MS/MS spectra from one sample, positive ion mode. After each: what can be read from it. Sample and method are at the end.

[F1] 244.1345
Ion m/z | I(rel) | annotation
134.060 | 9 | C8H8NO+
188.071 | 100 | C11H10NO2+ (loss of C4H8)
189.075 | 13 | 
244.134 | 54 | C15H18NO2+ (precursor)
Best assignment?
Ion C15H18NO2+, likely [M+H]+ of C15H17NO2; structure open. Likely class: Quinolines and derivatives. Estimated probability 0.99. tR 4.8 min.
Candidates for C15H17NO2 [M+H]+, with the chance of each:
- Cn1c(=O)c2c(c3ccccc31)OC(C)(C)CC2 0.20
- other 0.80

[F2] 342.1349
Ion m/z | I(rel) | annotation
180.067 | 21 | C9H10NO3+
212.071 | 6 | C13H10NO2+
244.061 | 11 | C13H10NO4+ (loss of C6H10O)
258.077 | 16 | C14H12NO4+ (loss of C5H8O)
284.056 | 11 | C15H10NO5+ (loss of C4H10)
285.063 | 6 | 
286.072 | 54 | C15H12NO5+ (loss of C4H8)
287.076 | 9 | 
327.112 | 6 | 
342.134 | 100 | C19H20NO5+ (precursor)
What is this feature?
Ion C19H20NO5+, likely [M+H]+ of C19H19NO5; structure open. Likely class: Quinolines and derivatives. Estimated probability 0.96. tR 5.1 min.

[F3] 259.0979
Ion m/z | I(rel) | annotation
149.060 | 6 | 
162.032 | 4 | 
177.054 | 11 | 
205.051 | 100 | C11H9O4+ (loss of C4H6)
206.052 | 8 | 
227.070 | 8 | 
229.051 | 18 | C13H9O4+ (loss of C2H6)
259.097 | 52 | C15H15O4+ (precursor)
Identity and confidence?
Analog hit: 4-hydroxy-2-(2-hydroxypropan-2-yl)-7-methyl-2,3-dihydrofuro[3,2-g]chromen-5-one | Cc1cc(=O)c2c(O)c3c(cc2o1)OC(C(C)(C)O)C3 | [M+H]+ | delta -18.0106 | -H2O. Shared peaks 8, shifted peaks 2. That gives C15H15O4+. Treat the relationship as a lead only. tR 5.3 min.

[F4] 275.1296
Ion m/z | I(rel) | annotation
131.051 | 5 | 
176.047 | 30 | 
204.043 | 100 | 
205.048 | 5 | 
219.067 | 46 | C12H11O4+ (loss of C4H8)
220.072 | 8 | 
275.129 | 47 | C16H19O4+ (precursor)
Best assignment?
C16H18O4, [M+H]+: O-Methylcedrelopsin or an isomer (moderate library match). COc1cc2ccc(=O)oc2c(CC=C(C)C)c1OC. Compound class: Phenylpropanoids and polyketides / Coumarins and derivatives. tR 6.2 min.

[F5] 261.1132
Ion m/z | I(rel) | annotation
162.032 | 8 | 
190.027 | 14 | 
205.051 | 100 | C11H9O4+ (loss of C4H8)
206.054 | 9 | 
261.113 | 71 | C15H17O4+ (precursor)
Best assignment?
Ion C15H17O4+, likely [M+H]+ of C15H16O4; structure open. Likely class: Coumarins and derivatives. Estimated probability 0.97. tR 5.1 min.

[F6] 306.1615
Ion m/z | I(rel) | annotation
130.067 | 5 | C9H8N+
134.061 | 100 | C8H8NO+
135.064 | 6 | 
171.093 | 5 | C11H11N2+
175.088 | 5 | C10H11N2O+
189.102 | 7 | C11H13N2O+
247.125 | 11 | C17H15N2+ (loss of C2H5NO)
275.119 | 17 | C18H15N2O+ (loss of CH5N)
288.154 | 5 | 
306.162 | 72 | C19H20N3O+ (precursor)
Identity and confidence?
Ion C19H20N3O+, likely [M+H]+ of C19H19N3O; structure open. Estimated probability 1.00. tR 4.8 min.

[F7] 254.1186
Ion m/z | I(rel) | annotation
105.033 | 100 | C7H5O+
106.037 | 7 | 
254.119 | 97 | C16H16NO2+ (precursor)
What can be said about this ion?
Ion formula C16H16NO2+; adduct and structure open. Estimated probability 0.98. tR 4.4 min.

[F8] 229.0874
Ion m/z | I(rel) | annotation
140.059 | 2 | 
147.045 | 5 | C9H7O2+ (loss of C5H6O)
159.045 | 3 | C10H7O2+ (loss of C4H6O)
169.064 | 2 | C12H9O+ (loss of C2H4O2)
175.040 | 32 | C10H7O3+ (loss of C4H6)
199.043 | 3 | 
211.077 | 5 | C14H11O2+ (loss of H2O)
213.057 | 13 | C13H9O3+ (loss of CH4)
214.064 | 9 | 
229.087 | 100 | C14H13O3+ (precursor)
Best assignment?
Ion C14H13O3+, likely [M+H]+ of C14H12O3; structure open. Estimated probability 0.91. tR 4.8 min.
Candidates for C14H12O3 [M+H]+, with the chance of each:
- Seselin, CC1(C)C=Cc2c(ccc3ccc(=O)oc23)O1 0.18
- Xanthyletin, CC1(C)C=Cc2cc3ccc(=O)oc3cc2O1 0.11
- other 0.71

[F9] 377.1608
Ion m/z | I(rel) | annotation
85.064 | 6 | C5H9O+
205.050 | 21 | C11H9O4+
217.050 | 9 | C12H9O4+
257.082 | 89 | C15H13O4+
258.082 | 7 | 
275.092 | 100 | C15H15O5+
276.096 | 14 | 
359.148 | 51 | C20H23O6+ (loss of H2O)
360.154 | 7 | 
377.159 | 12 | C20H25O7+ (precursor)
Annotation?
Ion C20H25O7+, likely [M+H]+ of C20H24O7; structure open. Likely class: Coumarins and derivatives. Estimated probability 0.98. tR 6.4 min.

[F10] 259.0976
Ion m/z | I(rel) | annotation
201.052 | 2 | 
203.038 | 2 | 
205.048 | 3 | C11H9O4+ (loss of C4H6)
226.066 | 2 | 
227.071 | 3 | C14H11O3+ (loss of CH4O)
229.051 | 12 | C13H9O4+ (loss of C2H6)
230.054 | 2 | 
243.067 | 6 | C14H11O4+ (loss of CH4)
244.073 | 7 | 
259.098 | 100 | C15H15O4+ (precursor)
What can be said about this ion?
Ion formula C15H15O4+; adduct and structure open. Likely class: Coumarins and derivatives. Estimated probability 1.00. tR 5.1 min.

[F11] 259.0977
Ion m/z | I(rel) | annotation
162.033 | 3 | 
190.029 | 2 | 
201.054 | 3 | C12H9O3+ (loss of C3H6O)
205.050 | 18 | C11H9O4+ (loss of C4H6)
217.050 | 2 | C12H9O4+ (loss of C3H6)
227.071 | 3 | C14H11O3+ (loss of CH4O)
229.050 | 14 | C13H9O4+ (loss of C2H6)
243.066 | 5 | C14H11O4+ (loss of CH4)
244.073 | 8 | 
259.098 | 100 | C15H15O4+ (precursor)
What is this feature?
Ion formula C15H15O4+; adduct and structure open. Estimated probability 1.00. tR 5.1 min.

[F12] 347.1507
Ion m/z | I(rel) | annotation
85.065 | 10 | C5H9O+
175.042 | 19 | 
187.040 | 8 | C11H7O3+
227.072 | 44 | C14H11O3+
228.076 | 9 | 
245.082 | 100 | C14H13O4+
246.086 | 10 | 
329.140 | 65 | C19H21O5+ (loss of H2O)
330.143 | 8 | 
347.149 | 9 | C19H23O6+ (precursor)
What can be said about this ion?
Ion C19H23O6+, likely [M+H]+ of C19H22O6; structure open. Likely class: Coumarins and derivatives. Estimated probability 1.00. tR 5.9 min.
Candidates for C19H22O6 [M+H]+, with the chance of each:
- CC(C)CC(=O)OC1C(O)c2c(ccc3ccc(=O)oc23)OC1(C)C 0.47
- CCC(C)C(=O)OC1C(O)c2c(ccc3ccc(=O)oc23)OC1(C)C 0.08
- CC(C)CC(=O)OC1c2c(ccc3ccc(=O)oc23)OC(C)(C)C1O 0.03
- other 0.42

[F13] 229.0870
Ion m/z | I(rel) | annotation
131.050 | 3 | C9H7O+ (loss of C5H6O2)
147.045 | 3 | C9H7O2+ (loss of C5H6O)
159.044 | 5 | C10H7O2+ (loss of C4H6O)
173.061 | 2 | C11H9O2+ (loss of C3H4O)
175.040 | 24 | C10H7O3+ (loss of C4H6)
187.040 | 10 | C11H7O3+ (loss of C3H6)
187.076 | 3 | C12H11O2+ (loss of C2H2O)
201.056 | 3 | C12H9O3+ (loss of C2H4)
214.064 | 2 | 
229.087 | 100 | C14H13O3+ (precursor)
Identity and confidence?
Ion formula C14H13O3+; adduct and structure open. Estimated probability 1.00. tR 4.7 min.

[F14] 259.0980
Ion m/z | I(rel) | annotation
178.027 | 13 | 
189.056 | 12 | C11H9O3+ (loss of C4H6O)
193.052 | 38 | C10H9O4+ (loss of C5H6)
205.048 | 10 | 
213.055 | 6 | C13H9O3+ (loss of C2H6O)
217.047 | 4 | 
227.070 | 14 | C14H11O3+ (loss of CH4O)
229.050 | 20 | C13H9O4+ (loss of C2H6)
243.063 | 4 | 
259.098 | 100 | C15H15O4+ (precursor)
What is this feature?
Ion formula C15H15O4+; adduct and structure open. Estimated probability 1.00. tR 5.5 min.

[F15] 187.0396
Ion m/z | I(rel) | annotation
105.046 | 1 | 
115.052 | 1 | 
131.050 | 21 | C9H7O+ (loss of C2O2)
132.053 | 2 | 
143.051 | 2 | C10H7O+ (loss of CO2)
159.045 | 9 | C10H7O2+ (loss of CO)
160.046 | 2 | 
171.046 | 3 | 
185.060 | 1 | 
187.040 | 100 | C11H7O3+ (precursor)
Annotation?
Ion C11H7O3+, likely [M+H]+ of C11H6O3; structure open. Likely class: Coumarins and derivatives. Estimated probability 0.96. tR 5.5 min.

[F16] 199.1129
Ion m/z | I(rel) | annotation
129.069 | 7 | 
145.066 | 7 | C10H9O+ (loss of C4H6)
157.066 | 32 | C11H9O+ (loss of C3H6)
158.072 | 15 | 
169.066 | 8 | C12H9O+ (loss of C2H6)
170.076 | 9 | 
171.082 | 24 | C12H11O+ (loss of C2H4)
171.117 | 7 | C13H15+ (loss of CO)
184.090 | 21 | 
199.112 | 100 | C14H15O+ (precursor)
Identity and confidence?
Ion formula C14H15O+; adduct and structure open. Estimated probability 1.00. tR 4.6 min.

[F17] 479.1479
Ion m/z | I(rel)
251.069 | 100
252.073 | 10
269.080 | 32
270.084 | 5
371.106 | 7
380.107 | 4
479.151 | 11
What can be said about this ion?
Ion formula C28H24NaO6+; adduct and structure open. Likely class: Coumarins and derivatives. Estimated probability 0.99. tR 6.0 min.

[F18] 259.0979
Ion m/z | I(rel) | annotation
145.031 | 14 | 
178.028 | 11 | 
193.051 | 29 | C10H9O4+ (loss of C5H6)
201.056 | 8 | C12H9O3+ (loss of C3H6O)
205.050 | 24 | C11H9O4+ (loss of C4H6)
213.052 | 5 | 
217.048 | 7 | 
227.071 | 10 | C14H11O3+ (loss of CH4O)
229.051 | 21 | C13H9O4+ (loss of C2H6)
259.098 | 100 | C15H15O4+ (precursor)
What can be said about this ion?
Ion formula C15H15O4+; adduct and structure open. Estimated probability 1.00. tR 5.5 min.

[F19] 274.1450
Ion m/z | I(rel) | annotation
144.082 | 9 | C10H10N+
172.076 | 12 | C11H10NO+
202.087 | 33 | C12H12NO2+ (loss of C4H8O)
206.082 | 11 | C11H12NO3+ (loss of C5H8)
224.109 | 4 | C15H14NO+ (loss of CH6O2)
226.088 | 8 | C14H12NO2+ (loss of C2H8O)
229.085 | 5 | C14H13O3+ (loss of C2H7N)
234.949 | 4 | 
256.133 | 16 | C16H18NO2+ (loss of H2O)
274.145 | 100 | C16H20NO3+ (precursor)
Annotation?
Ion C16H20NO3+, likely [M+H]+ of C16H19NO3; structure open. Estimated probability 0.82. tR 4.7 min.

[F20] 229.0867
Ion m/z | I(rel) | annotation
131.049 | 3 | C9H7O+ (loss of C5H6O2)
155.086 | 3 | C12H11+ (loss of C2H2O3)
159.046 | 5 | 
175.039 | 16 | C10H7O3+ (loss of C4H6)
187.039 | 6 | C11H7O3+ (loss of C3H6)
187.073 | 3 | 
189.053 | 4 | 
213.055 | 6 | C13H9O3+ (loss of CH4)
214.066 | 8 | 
229.087 | 100 | C14H13O3+ (precursor)
Annotation?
Ion C14H13O3+, likely [M+H]+ of C14H12O3; structure open. Estimated probability 0.93. tR 4.9 min.
Candidates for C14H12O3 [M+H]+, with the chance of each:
- Seselin, CC1(C)C=Cc2c(ccc3ccc(=O)oc23)O1 0.09
- Xanthyletin, CC1(C)C=Cc2cc3ccc(=O)oc3cc2O1 0.09
- other 0.82

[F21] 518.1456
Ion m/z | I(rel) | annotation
259.050 | 10 | 
273.065 | 18 | 
274.072 | 100 | C14H12NO5+
275.076 | 19 | 
498.493 | 5 | 
507.492 | 6 | 
515.231 | 6 | 
518.146 | 33 | C28H24NO9+ (precursor)
What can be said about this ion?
Ion C28H24NO9+, likely [M+H]+ of C28H23NO9; structure open. Likely class: Quinolines and derivatives. Estimated probability 0.94. tR 5.1 min.
Candidates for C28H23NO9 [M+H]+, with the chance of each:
- COc1cc(O)c2c(=O)c3ccc(O)c(OC4c5c(ccc6ccc(=O)oc56)OC(C)(C)C4O)c3[nH]c2c1 0.25
- Cn1c2cc(O)cc(O)c2c(=O)c2ccc(O)c(OC3c4c(ccc5ccc(=O)oc45)OC(C)(C)C3O)c21 (in silico) 0.03
- other 0.72

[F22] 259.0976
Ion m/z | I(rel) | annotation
177.056 | 3 | C10H9O3+ (loss of C5H6O)
189.056 | 4 | C11H9O3+ (loss of C4H6O)
201.056 | 5 | C12H9O3+ (loss of C3H6O)
205.053 | 4 | 
217.054 | 4 | 
227.072 | 6 | C14H11O3+ (loss of CH4O)
229.050 | 19 | C13H9O4+ (loss of C2H6)
231.102 | 4 | C14H15O3+ (loss of CO)
234.946 | 3 | 
259.097 | 100 | C15H15O4+ (precursor)
Identity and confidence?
Ion C15H15O4+, likely [M+H]+ of C15H14O4; structure open. Likely class: Coumarins and derivatives. Estimated probability 0.90. tR 5.7 min.
Candidates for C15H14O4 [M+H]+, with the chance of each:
- Xanthoxyletin, COc1c2c(cc3oc(=O)ccc13)OC(C)(C)C=C2 0.20
- Alloxanthoxyletin, COc1cc2oc(=O)ccc2c2c1C=CC(C)(C)O2 0.13
- 5-Methoxyseselin, COc1cc2c(c3oc(=O)ccc13)C=CC(C)(C)O2 0.09
- 5-methoxy-2,2-dimethylpyrano[3,2-h]chromen-9-one, COc1cc2ccc(=O)oc2c2c1C=CC(C)(C)O2 0.05
- other 0.53

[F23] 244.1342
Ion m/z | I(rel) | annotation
131.047 | 9 | 
134.059 | 10 | C8H8NO+
140.065 | 5 | 
165.072 | 5 | 
188.070 | 100 | C11H10NO2+ (loss of C4H8)
189.054 | 35 | 
190.057 | 9 | 
198.084 | 6 | 
201.056 | 15 | 
244.133 | 56 | C15H18NO2+ (precursor)
Which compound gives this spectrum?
Ion C15H18NO2+, likely [M+H]+ of C15H17NO2; structure open. Likely class: Quinolines and derivatives. Estimated probability 0.93. tR 4.9 min.

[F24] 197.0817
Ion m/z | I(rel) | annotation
120.061 | 4 | 
151.075 | 8 | C9H11O2+ (loss of CH2O2)
155.070 | 5 | C8H11O3+ (loss of C2H2O)
156.961 | 3 | 
161.037 | 4 | 
162.033 | 2 | 
167.010 | 2 | 
174.973 | 14 | 
179.072 | 30 | C10H11O3+ (loss of H2O)
197.082 | 100 | C10H13O4+ (precursor)
Best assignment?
Ion C10H13O4+, likely [M+H]+ of C10H12O4; structure open. Estimated probability 0.91. tR 4.9 min.
Candidates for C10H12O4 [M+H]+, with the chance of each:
- Xanthoxylin, COc1cc(O)c(C(C)=O)c(OC)c1 0.34
- 4,6-dimethoxy-2,3-dihydro-1-benzofuran-3-ol, COc1cc(OC)c2c(c1)OCC2O 0.04
- COc1cc(O)c(C(C)=O)c(O)c1C 0.03
- other 0.59

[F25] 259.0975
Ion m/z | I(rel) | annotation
178.031 | 8 | 
189.052 | 20 | 
193.052 | 20 | C10H9O4+ (loss of C5H6)
205.050 | 6 | C11H9O4+ (loss of C4H6)
217.049 | 6 | C12H9O4+ (loss of C3H6)
219.067 | 5 | C12H11O4+ (loss of C3H4)
227.072 | 21 | C14H11O3+ (loss of CH4O)
229.051 | 36 | C13H9O4+ (loss of C2H6)
243.066 | 7 | C14H11O4+ (loss of CH4)
259.097 | 100 | C15H15O4+ (precursor)
What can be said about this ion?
Ion formula C15H15O4+; adduct and structure open. Estimated probability 1.00. tR 5.5 min.

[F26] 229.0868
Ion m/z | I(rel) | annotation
129.069 | 2 | C10H9+
147.045 | 2 | C9H7O2+ (loss of C5H6O)
159.045 | 4 | C10H7O2+ (loss of C4H6O)
173.057 | 2 | 
175.040 | 13 | C10H7O3+ (loss of C4H6)
187.038 | 7 | C11H7O3+ (loss of C3H6)
201.057 | 3 | C12H9O3+ (loss of C2H4)
213.056 | 3 | C13H9O3+ (loss of CH4)
214.064 | 6 | 
229.088 | 100 | C14H13O3+ (precursor)
What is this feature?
Ion formula C14H13O3+; adduct and structure open. Estimated probability 1.00. tR 4.9 min.

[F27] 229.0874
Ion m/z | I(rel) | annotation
131.050 | 5 | C9H7O+ (loss of C5H6O2)
159.044 | 8 | C10H7O2+ (loss of C4H6O)
175.039 | 17 | C10H7O3+ (loss of C4H6)
187.039 | 8 | C11H7O3+ (loss of C3H6)
201.051 | 4 | 
201.095 | 3 | 
211.076 | 4 | C14H11O2+ (loss of H2O)
213.054 | 8 | C13H9O3+ (loss of CH4)
214.063 | 11 | 
229.087 | 100 | C14H13O3+ (precursor)
What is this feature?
Ion C14H13O3+, likely [M+H]+ of C14H12O3; structure open. Estimated probability 0.93. tR 5.0 min.
Candidates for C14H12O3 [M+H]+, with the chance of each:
- Seselin, CC1(C)C=Cc2c(ccc3ccc(=O)oc23)O1 0.19
- Xanthyletin, CC1(C)C=Cc2cc3ccc(=O)oc3cc2O1 0.11
- other 0.70

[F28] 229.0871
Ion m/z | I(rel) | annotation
147.045 | 1 | C9H7O2+ (loss of C5H6O)
159.046 | 2 | C10H7O2+ (loss of C4H6O)
175.040 | 11 | C10H7O3+ (loss of C4H6)
187.041 | 6 | C11H7O3+ (loss of C3H6)
187.077 | 2 | C12H11O2+ (loss of C2H2O)
201.056 | 2 | C12H9O3+ (loss of C2H4)
211.077 | 1 | C14H11O2+ (loss of H2O)
213.057 | 3 | C13H9O3+ (loss of CH4)
214.064 | 3 | 
229.087 | 100 | C14H13O3+ (precursor)
Annotation?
Ion formula C14H13O3+; adduct and structure open. Likely class: Coumarins and derivatives. Estimated probability 1.00. tR 6.5 min.

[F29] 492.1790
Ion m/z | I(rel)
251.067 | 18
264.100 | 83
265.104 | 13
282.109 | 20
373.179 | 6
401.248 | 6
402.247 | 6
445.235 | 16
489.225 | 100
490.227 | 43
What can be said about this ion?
Unassigned. tR 5.6 min.

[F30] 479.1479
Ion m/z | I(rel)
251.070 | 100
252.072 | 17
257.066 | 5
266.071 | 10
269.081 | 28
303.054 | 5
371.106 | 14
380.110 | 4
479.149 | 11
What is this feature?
Ion formula C28H24NaO6+; adduct and structure open. Likely class: Coumarins and derivatives. Estimated probability 0.99. tR 6.0 min.

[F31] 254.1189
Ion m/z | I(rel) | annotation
105.033 | 100 | C7H5O+
106.036 | 7 | 
254.119 | 93 | C16H16NO2+ (precursor)
Best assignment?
Ion formula C16H16NO2+; adduct and structure open. Estimated probability 0.98. tR 4.5 min.

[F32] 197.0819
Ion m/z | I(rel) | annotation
118.042 | 2 | 
123.081 | 2 | C8H11O+ (loss of C2H2O3)
133.067 | 2 | C9H9O+ (loss of CH2O2 + H2O)
151.077 | 13 | C9H11O2+ (loss of CH2O2)
155.070 | 5 | C8H11O3+ (loss of C2H2O)
164.049 | 2 | 
174.976 | 2 | 
179.071 | 34 | C10H11O3+ (loss of H2O)
180.072 | 3 | 
197.082 | 100 | C10H13O4+ (precursor)
What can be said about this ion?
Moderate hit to Xanthoxylin, COc1cc(O)c(C(C)=O)c(OC)c1; C10H12O4 as [M+H]+. The formula is firmer than the structure. Compound class: Organic oxygen compounds > Organooxygen compounds. tR 4.9 min.

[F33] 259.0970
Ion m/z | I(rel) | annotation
145.027 | 3 | 
189.056 | 7 | C11H9O3+ (loss of C4H6O)
205.051 | 6 | C11H9O4+ (loss of C4H6)
217.054 | 9 | 
228.079 | 3 | 
229.051 | 21 | C13H9O4+ (loss of C2H6)
230.058 | 4 | 
243.067 | 5 | C14H11O4+ (loss of CH4)
244.075 | 6 | 
259.099 | 100 | C15H15O4+ (precursor)
Which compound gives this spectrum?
Ion formula C15H15O4+; adduct and structure open. Estimated probability 0.99. tR 4.8 min.

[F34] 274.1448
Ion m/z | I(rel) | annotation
224.108 | 13 | C15H14NO+ (loss of CH6O2)
226.087 | 25 | C14H12NO2+ (loss of C2H8O)
241.110 | 4 | 
256.134 | 100 | C16H18NO2+ (loss of H2O)
257.138 | 16 | 
274.146 | 13 | C16H20NO3+ (precursor)
Which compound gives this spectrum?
Ion C16H20NO3+, likely [M+H]+ of C16H19NO3; structure open. Likely class: Quinolines and derivatives. Estimated probability 0.99. tR 4.4 min.
Candidates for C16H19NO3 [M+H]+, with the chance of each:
- COc1c(C=CC(C)(C)O)c(=O)n(C)c2ccccc12 0.45
- other 0.55

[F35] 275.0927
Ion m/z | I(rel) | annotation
205.049 | 18 | C11H9O4+ (loss of C4H6O)
218.059 | 5 | 
233.082 | 100 | C13H13O4+ (loss of C2H2O)
234.083 | 10 | 
275.093 | 17 | C15H15O5+ (precursor)
Identity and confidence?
Ion formula C15H15O5+; adduct and structure open. May be an in-source fragment. Estimated probability 1.00. tR 6.4 min.

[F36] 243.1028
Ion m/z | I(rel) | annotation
131.050 | 23 | C9H7O+
159.045 | 8 | C10H7O2+ (loss of C5H8O)
173.062 | 13 | 
175.040 | 14 | C10H7O3+ (loss of C5H8)
187.038 | 11 | 
189.055 | 60 | C11H9O3+ (loss of C4H6)
190.058 | 8 | 
201.056 | 21 | C12H9O3+ (loss of C3H6)
213.059 | 6 | 
243.103 | 100 | C15H15O3+ (precursor)
Annotation?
Ion formula C15H15O3+; adduct and structure open. Likely class: Coumarins and derivatives. Estimated probability 1.00. tR 6.0 min.

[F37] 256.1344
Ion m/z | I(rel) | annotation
105.034 | 70 | C7H5O+
135.082 | 100 | C9H11O+
136.084 | 6 | 
205.050 | 8 | 
256.134 | 89 | C16H18NO2+ (precursor)
What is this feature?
Ion formula C16H18NO2+; adduct and structure open. Likely class: Benzene and substituted derivatives. Estimated probability 1.00. tR 4.6 min.

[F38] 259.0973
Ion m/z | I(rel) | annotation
161.058 | 4 | 
189.056 | 9 | C11H9O3+ (loss of C4H6O)
190.062 | 8 | 
201.054 | 6 | C12H9O3+ (loss of C3H6O)
202.028 | 3 | 
227.072 | 11 | C14H11O3+ (loss of CH4O)
229.048 | 19 | C13H9O4+ (loss of C2H6)
243.059 | 5 | 
252.948 | 4 | 
259.098 | 100 | C15H15O4+ (precursor)
What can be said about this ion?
Ion formula C15H15O4+; adduct and structure open. Estimated probability 0.99. tR 4.6 min.
Candidates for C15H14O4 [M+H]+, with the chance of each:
- 5-Methoxyseselin, COc1cc2c(c3oc(=O)ccc13)C=CC(C)(C)O2 0.07
- 4-methoxy-8,8-dimethylpyrano[2,3-f]chromen-2-one, COc1cc(=O)oc2c3c(ccc12)OC(C)(C)C=C3 0.06
- 3-methoxy-8,8-dimethylpyrano[2,3-f]chromen-2-one, COc1cc2ccc3c(c2oc1=O)C=CC(C)(C)O3 0.05
- other 0.82

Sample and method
Source: Citrus sinensis
MS platform: maXis 4G
Preparation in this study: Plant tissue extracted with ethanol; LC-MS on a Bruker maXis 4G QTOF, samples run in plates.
Run details: health: Survivor; material: Roots; strain: Hamlin; hlb disease rating: 1; genotype: rootstock: Swingle
Title: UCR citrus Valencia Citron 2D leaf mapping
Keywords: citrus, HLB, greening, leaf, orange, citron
